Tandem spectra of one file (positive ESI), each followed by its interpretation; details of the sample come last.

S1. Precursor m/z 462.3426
60.0806:15 73.0282:13 86.0963:35 104.1068:999[C5H14NO+] 105.1100:47 132.1019:267[C6H14NO2+] 133.1054:14 252.1435:11 462.3427:385[precursor]
Interpretation: Ion formula C24H48NO7+; adduct and structure open. Estimated probability 0.90. RT 16.2 min.

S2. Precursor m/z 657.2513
149.0231:256[C8H5O3+] 189.0538:69[C11H9O3+] 193.0501:90[C10H9O4+] 277.0679:580[C12H14NaO6+] 278.0726:48 305.0661:49[C15H13O7+] 305.0991:781[C14H18NaO6+] 306.1032:56 375.1412:999[C18H24NaO7+] 376.1445:136 403.1723:945[C20H28NaO7+] 404.1748:140 541.1692:622[C26H30NaO11+] 542.1728:142
Interpretation: Likely formula C32H42O13 ([M+Na]+, ion C32H42NaO13+). Estimated probability 0.95. RT 16.2 min.

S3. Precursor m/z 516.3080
60.0806:15 86.0963:116[C5H12N+] 104.1069:376[C5H14NO+] 105.1101:14 124.9998:65[C2H6O4P+] 184.0734:999[C5H15NO4P+] 185.0770:37 258.1103:10
Interpretation: Lipid: LPC 18:4 (C26H46NO7P, [M+H]+). The chain is known only by its carbons and double bonds. RT 16.2 min.

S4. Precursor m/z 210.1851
83.0853:128[C6H11+] 128.1069:716[C7H14NO+] 210.1851:999[precursor]
Interpretation: Likely formula C13H23NO ([M+H]+, ion C13H24NO+). Estimated probability 0.97. RT 16.2 min.
Chance of each structure for C13H23NO [M+H]+: 0.40 N,N-dicyclohexylformamide, O=CN(C1CCCCC1)C1CCCCC1; 0.07 N-cyclohexylcyclohexanecarboxamide, O=C(NC1CCCCC1)C1CCCCC1; 0.53 other

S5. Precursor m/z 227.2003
69.0698:280[C5H9+] 95.0853:490[C7H11+] 100.1118:502 107.0852:200[C8H11+] 109.1009:707[C8H13+] 121.1010:482[C9H13+] 123.1166:294[C9H15+] 135.1167:363 149.1325:481[C11H17+] 151.1480:999[C11H19+] 185.1077:320 191.1797:396[C14H23+] 199.1123:212 209.1643:199
Interpretation: Likely formula C14H26O2 ([M+H]+, ion C14H27O2+). Estimated probability 0.90. RT 16.3 min.

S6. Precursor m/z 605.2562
149.0234:239[C8H5O3+] 157.0837:91[C6H14NaO3+] 207.0646:156[C11H11O4+] 217.0854:108[C13H13O3+] 255.0838:460[C10H16NaO6+] 257.0782:115[C13H14NaO4+] 323.1455:91[C15H24NaO6+] 351.1797:368[C19H27O6+] 373.0902:175[C17H18NaO8+] 373.1683:84 391.1729:541[C19H28NaO7+] 403.1733:114[C20H28NaO7+] 489.1155:75 489.1728:999[C23H30NaO10+]
Interpretation: Likely formula C29H42O12 ([M+Na]+, ion C29H42NaO12+). Estimated probability 0.93. RT 16.3 min.

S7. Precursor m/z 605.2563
149.0233:131[C8H5O3+] 207.0652:140[C11H11O4+] 225.0731:67[C9H14NaO5+] 255.0841:212[C10H16NaO6+] 257.0788:100[C13H14NaO4+] 323.1469:69[C15H24NaO6+] 351.1804:246[C19H27O6+] 373.0896:335[C17H18NaO8+] 373.1588:82 391.1729:526[C19H28NaO7+] 403.1729:140[C20H28NaO7+] 489.1152:72 489.1731:999[C23H30NaO10+] 490.1775:73
Interpretation: Likely formula C29H42O12 ([M+Na]+, ion C29H42NaO12+). Estimated probability 0.93. RT 16.4 min.

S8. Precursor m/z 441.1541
69.0697:57[C5H9+] 149.0234:999[C8H5O3+] 167.0334:14 189.0547:195[C11H9O3+] 207.0654:31 217.0860:112[C13H13O3+] 235.0964:61[C13H15O4+] 373.0919:11 383.1129:69[C21H19O7+] 401.1229:63[C21H21O8+]
Interpretation: Ion formula C24H25O8+; adduct and structure open. Likely class: Benzene and substituted derivatives. Estimated probability 0.94. RT 16.4 min.

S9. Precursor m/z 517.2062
69.0697:22 149.0232:999[C8H5O3+] 167.0333:22 184.0732:40 189.0545:131[C11H9O3+] 207.0650:504[C11H11O4+] 217.0862:40 235.0956:35 253.1068:280[C13H17O5+] 293.1382:276[C16H21O5+] 355.0829:25 383.1140:31 401.1192:27 441.1598:16
Interpretation: Ion formula C27H33O10+; adduct and structure open. Estimated probability 0.92. RT 16.5 min.

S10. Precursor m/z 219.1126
131.0730:76 158.0965:90[C11H12N+] 163.0503:19 173.1200:132 177.0659:58[C9H9N2O2+] 185.1073:15 187.0866:861[C11H11N2O+] 188.0902:30 189.0785:21 189.1146:11 202.1100:48 204.0894:224[C11H12N2O2+•] 205.1097:132 219.1129:999[precursor]
Interpretation: Likely formula C12H14N2O2 ([M+H]+, ion C12H15N2O2+). Estimated probability 0.95. RT 16.5 min.
Chance of each structure for C12H14N2O2 [M+H]+: 0.31 2,2,4-trimethyl-6-nitro-1H-quinoline, CC1=CC(C)(C)Nc2ccc([N+](=O)[O-])cc21; 0.21 2,2,4-trimethyl-7-nitro-1H-quinoline, CC1=CC(C)(C)Nc2cc([N+](=O)[O-])ccc21; 0.06 1,3,3-trimethyl-2-methylidene-5-nitroindole, C=C1N(C)c2ccc([N+](=O)[O-])cc2C1(C)C; 0.42 other

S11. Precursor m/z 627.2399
149.0224:50[C8H5O3+] 171.0047:25 193.0487:27 277.0682:78[C12H14NaO6+] 305.0990:52[C14H18NaO6+] 375.1444:60[C20H23O7+] 425.0830:79[C20H18NaO9+] 511.0952:72 511.1567:999[C25H28NaO10+] 512.1599:277 541.1680:207[C26H30NaO11+] 542.1841:52
Interpretation: Likely formula C31H40O12 ([M+Na]+, ion C31H40NaO12+). Estimated probability 0.97. RT 16.6 min.

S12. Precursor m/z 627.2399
149.0226:29 277.0678:324[C12H14NaO6+] 278.0715:38 305.0986:56[C14H18NaO6+] 373.1619:44[C19H26NaO6+] 375.1406:84[C18H24NaO7+] 425.0835:81[C20H18NaO9+] 511.0627:40 511.0948:75 511.1566:999[C25H28NaO10+] 512.1599:250 513.1732:27 541.1674:195[C26H30NaO11+] 542.1867:53
Interpretation: Likely formula C31H40O12 ([M+Na]+, ion C31H40NaO12+). Estimated probability 0.98. RT 16.7 min.

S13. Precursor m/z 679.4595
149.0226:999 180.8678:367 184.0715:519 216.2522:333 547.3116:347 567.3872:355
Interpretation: No annotation. RT 16.7 min.

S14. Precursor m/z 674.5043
57.0332:69[C3H5O+] 59.0489:999[C3H7O+] 97.0648:44[C6H9O+] 99.0806:53[C6H11O+] 104.1073:55 115.0751:100[C6H11O2+] 117.0909:434[C6H13O2+] 135.0803:44[C9H11O+] 175.1331:61[C9H19O3+] 184.0739:43 186.1343:28 513.3177:39 654.0951:27
Interpretation: Best structure, with high confidence: PPG (11), CC(O)COC(C)COC(C)COC(C)COC(C)COC(C)COC(C)COC(C)COC(C)COC(C)COC(C)CO (C33H68O12, [M+NH4]+). Likely class: Organooxygen compounds. Estimated probability 0.93. RT 16.8 min.
Chance of each structure for C33H68O12 [M+NH4]+: 0.93 PPG (11), CC(O)COC(C)COC(C)COC(C)COC(C)COC(C)COC(C)COC(C)COC(C)COC(C)COC(C)CO; 0.07 other

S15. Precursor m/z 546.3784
58.0663:18 91.0560:21 93.0716:21 100.1072:28 100.1138:130 104.1087:88 119.0873:19 132.1018:39[C6H14NO2+] 144.1019:175[C7H14NO2+] 162.1125:95[C7H16NO3+] 218.1388:42[C10H20NO4+] 236.1493:507[C10H22NO5+] 237.1525:51 546.3786:999[precursor]
Interpretation: Level 3: LDGTS 22:6 | C32H51NO6 | [M+H]+. The chain is known only by its carbons and double bonds. RT 16.8 min.

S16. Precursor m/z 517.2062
59.0488:40 69.0696:74[C5H9+] 149.0232:999[C8H5O3+] 167.0333:20 189.0545:147[C11H9O3+] 207.0650:124[C11H11O4+] 217.0859:117[C13H13O3+] 235.0963:139[C13H15O4+] 253.1067:23 293.1380:22 373.0914:23 383.1122:112[C21H19O7+] 401.1227:113[C21H21O8+] 441.1543:55[C24H25O8+]
Interpretation: Best ion formula, uncertain: C27H33O10+. Estimated probability 0.81. RT 16.9 min.

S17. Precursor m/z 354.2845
57.0697:12 59.0489:108[C3H7O+] 83.0853:16 87.0438:150[C4H7O2+] 89.0594:34 101.0959:42[C6H13O+] 103.0751:999[C5H11O2+] 104.0784:41 107.0701:26 119.0701:48[C5H11O3+] 149.0232:13 163.1329:48[C8H19O3+]
Interpretation: Likely formula C17H36O6 ([M+NH4]+, ion C17H40NO6+). Likely class: Organooxygen compounds. Estimated probability 0.94. RT 16.9 min.
Chance of each structure for C17H36O6 [M+NH4]+: 0.42 CCCCOCCOCCOCOCCOCCOCCCC; 0.58 other

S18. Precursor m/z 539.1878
104.1068:200 105.1104:53 139.0729:172[C6H12NaO2+] 149.0235:121[C8H5O3+] 171.0054:206 184.0735:74 235.0960:154[C13H15O4+] 257.0782:297[C13H14NaO4+] 305.1004:101[C14H18NaO6+] 351.1838:72 373.1619:145[C19H26NaO6+] 423.1047:999[C21H20NaO8+] 424.1084:291 441.1258:83
Interpretation: Likely formula C27H32O10 ([M+Na]+, ion C27H32NaO10+). Likely class: Benzene and substituted derivatives. Estimated probability 0.95. RT 16.9 min.

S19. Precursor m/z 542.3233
78.0233:63 86.0962:237[C5H12N+] 99.9927:66 104.1066:69[C5H14NO+] 114.1079:63 115.9835:70 124.9995:147[C2H6O4P+] 128.0642:73 159.8205:73 159.8894:69 184.0733:999[C5H15NO4P+] 354.2213:66 355.1511:67 526.0834:97
Interpretation: Lipid: LPC 20:5 (C28H48NO7P, [M+H]+). Double-bond position and branching are not determined. RT 17.0 min.

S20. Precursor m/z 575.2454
149.0259:87 167.0339:67[C8H7O4+] 217.0859:111[C13H13O3+] 253.1070:225[C13H17O5+] 255.0839:131[C10H16NaO6+] 321.1695:490[C18H25O5+] 322.1726:88 361.1621:367[C18H26NaO6+] 362.1651:59 373.0894:100[C17H18NaO8+] 459.1624:999[C22H28NaO9+] 460.1655:220 489.1727:86[C23H30NaO10+] 575.2456:703[precursor]
Interpretation: Likely formula C28H40O11 ([M+Na]+, ion C28H40NaO11+). Estimated probability 0.95. RT 17.0 min.

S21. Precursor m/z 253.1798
57.0697:38 81.0332:12 95.0489:15 97.0282:50[C5H5O2+] 99.0438:19 113.0596:12 123.0439:54[C7H7O2+] 137.0961:15 141.0546:602[C7H9O3+] 151.1117:23 179.1066:220[C11H15O2+] 197.1171:999[C11H17O3+] 198.1205:19 253.1803:21[precursor]
Interpretation: Likely formula C15H24O3 ([M+H]+, ion C15H25O3+). Estimated probability 0.95. RT 17.0 min.
Chance of each structure for C15H24O3 [M+H]+: 0.09 5,7-ditert-butyl-8-oxabicyclo[3.2.1]octane-3,6-dione, CC(C)(C)C1C(=O)C2(C(C)(C)C)CC(=O)CC1O2; 0.04 CC(C)(C)CC(=O)C=CC=CC(=O)OC(C)(C)C (in silico); 0.87 other

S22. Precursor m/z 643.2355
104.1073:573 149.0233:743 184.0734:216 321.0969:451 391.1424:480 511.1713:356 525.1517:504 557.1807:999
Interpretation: Not annotated. RT 17.3 min.

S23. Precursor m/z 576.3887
79.0540:63[C6H7+] 81.0695:52[C6H9+] 91.0540:80[C7H7+] 93.0696:59[C7H9+] 95.0852:41[C7H11+] 104.1068:183[C5H14NO+] 105.0699:55[C8H9+] 107.0852:44[C8H11+] 119.0854:68[C9H11+] 131.0853:64[C10H11+] 132.1016:49[C6H14NO2+] 145.1008:47[C11H13+] 413.2701:54 576.3889:999[precursor]
Interpretation: Ion formula C33H54NO7+; adduct and structure open. Estimated probability 0.99. RT 17.4 min.

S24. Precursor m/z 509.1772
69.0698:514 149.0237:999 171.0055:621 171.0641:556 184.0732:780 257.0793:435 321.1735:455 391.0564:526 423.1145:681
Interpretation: Unknown. RT 17.4 min.

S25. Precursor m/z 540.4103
57.0333:999[C3H5O+] 59.0489:636[C3H7O+] 69.0697:50[C5H9+] 81.0695:275[C6H9+] 87.0805:39 97.0646:185[C6H9O+] 99.0802:453[C6H11O+] 101.0959:105[C6H13O+] 115.0752:721[C6H11O2+] 117.0908:258[C6H13O2+] 149.0237:56[C8H5O3+] 157.1222:732[C9H17O2+] 158.1260:94 184.0737:45
Interpretation: Likely formula C27H54O9 ([M+NH4]+, ion C27H58NO9+). Likely class: Organooxygen compounds. Estimated probability 0.90. RT 17.7 min.
Chance of each structure for C27H54O9 [M+NH4]+: 0.19 C=CCOCC(C)OCC(C)OCC(C)OCC(C)OCC(C)OCC(C)OCC(C)OCC(C)O (in silico); 0.03 C=CCOC(C)COC(C)COC(C)COC(C)COC(C)COC(C)COC(C)COC(C)CO (in silico); 0.78 other

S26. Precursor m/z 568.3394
64.0347:24 77.9393:25 82.0981:24 86.0962:158[C5H12N+] 104.1073:71[C5H14NO+] 124.9994:105[C2H6O4P+] 174.9455:26 184.0734:999[C5H15NO4P+] 220.0269:25 276.7684:39 339.1364:36 429.3348:24 534.3954:24 536.5215:28
Interpretation: LPC 22:6, C30H50NO7P, [M+H]+; lysophosphatidylcholine by its class-specific fragments. RT 17.8 min.

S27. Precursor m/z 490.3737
60.0805:14 73.0282:13 86.0962:32 104.1068:999[C5H14NO+] 105.1100:52 132.1018:253[C6H14NO2+] 133.1052:17 490.3736:302[precursor]
Interpretation: Ion formula C26H52NO7+; adduct and structure open. Estimated probability 0.99. RT 17.8 min.

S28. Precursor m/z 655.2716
104.1086:114 149.0231:387[C8H5O3+] 184.0741:102 193.0497:135[C10H9O4+] 217.0860:127[C13H13O3+] 305.0992:960[C14H18NaO6+] 306.1025:131 373.1616:140[C19H26NaO6+] 403.1724:999[C20H28NaO7+] 404.1755:209 539.1876:477[C27H32NaO10+] 540.1923:115 569.2003:83 655.2711:625[precursor]
Interpretation: Likely formula C33H44O12 ([M+Na]+, ion C33H44NaO12+). Estimated probability 0.94. RT 18.1 min.

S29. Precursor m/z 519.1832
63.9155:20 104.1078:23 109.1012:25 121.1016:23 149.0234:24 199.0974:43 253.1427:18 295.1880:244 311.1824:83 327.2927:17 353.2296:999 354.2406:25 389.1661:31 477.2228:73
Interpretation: No confident match or formula. RT 18.1 min.

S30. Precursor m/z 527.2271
69.0697:92[C5H9+] 149.0234:999[C8H5O3+] 167.0339:39 189.0547:215[C11H9O3+] 199.0753:38 207.0653:81[C11H11O4+] 217.0860:304[C13H13O3+] 235.0965:70[C13H15O4+] 253.1071:172[C13H17O5+] 275.1280:23 373.0927:24 383.1121:84[C21H19O7+] 385.1281:28 401.1235:87[C21H21O8+]
Interpretation: Best ion formula, uncertain: C29H35O9+. Estimated probability 0.64. RT 18.1 min.

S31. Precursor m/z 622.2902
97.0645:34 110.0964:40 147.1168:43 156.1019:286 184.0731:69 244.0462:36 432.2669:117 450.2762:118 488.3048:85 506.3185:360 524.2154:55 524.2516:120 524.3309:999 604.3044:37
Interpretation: Unassigned. RT 18.1 min.

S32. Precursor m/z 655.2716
104.1068:83 149.0234:219[C8H5O3+] 184.0732:244[C9H12O4+•] 207.0650:71[C11H11O4+] 305.0639:175[C13H14NaO7+] 305.0990:999[C14H18NaO6+] 306.1017:146 373.1618:187[C19H26NaO6+] 403.1347:191 403.1745:999[C22H27O7+] 404.1795:161 539.1890:910[C27H32NaO10+] 540.1923:250 655.2730:706[precursor]
Interpretation: Likely formula C33H44O12 ([M+Na]+, ion C33H44NaO12+). Estimated probability 0.94. RT 18.2 min.

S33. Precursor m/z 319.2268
109.1011:67[C8H13+] 133.1012:48[C10H13+] 147.1166:82[C11H15+] 149.0961:85 165.1273:168[C11H17O+] 191.1429:167[C13H19O+] 199.1481:50[C15H19+] 217.1586:97 231.2100:59[C17H27+] 245.2264:53 255.2107:370[C19H27+] 273.2212:351[C19H29O+] 301.2162:117[C20H29O2+] 319.2289:999[precursor]
Interpretation: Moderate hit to Steviol, C=C1CC23CCC4C(C)(C(=O)O)CCCC4(C)C2CCC1(O)C3; C20H30O3 as [M+H]+. The formula is firmer than the structure. Belongs to Prenol lipids. RT 18.6 min.

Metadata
Source given for the study: environmental samples
MS platform: Q Exactive
Preparation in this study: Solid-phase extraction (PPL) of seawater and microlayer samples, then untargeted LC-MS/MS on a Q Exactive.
Extract: solid-phase extraction (PPL)
Material: total organic matter
Setting: seaspray mesocosm
Data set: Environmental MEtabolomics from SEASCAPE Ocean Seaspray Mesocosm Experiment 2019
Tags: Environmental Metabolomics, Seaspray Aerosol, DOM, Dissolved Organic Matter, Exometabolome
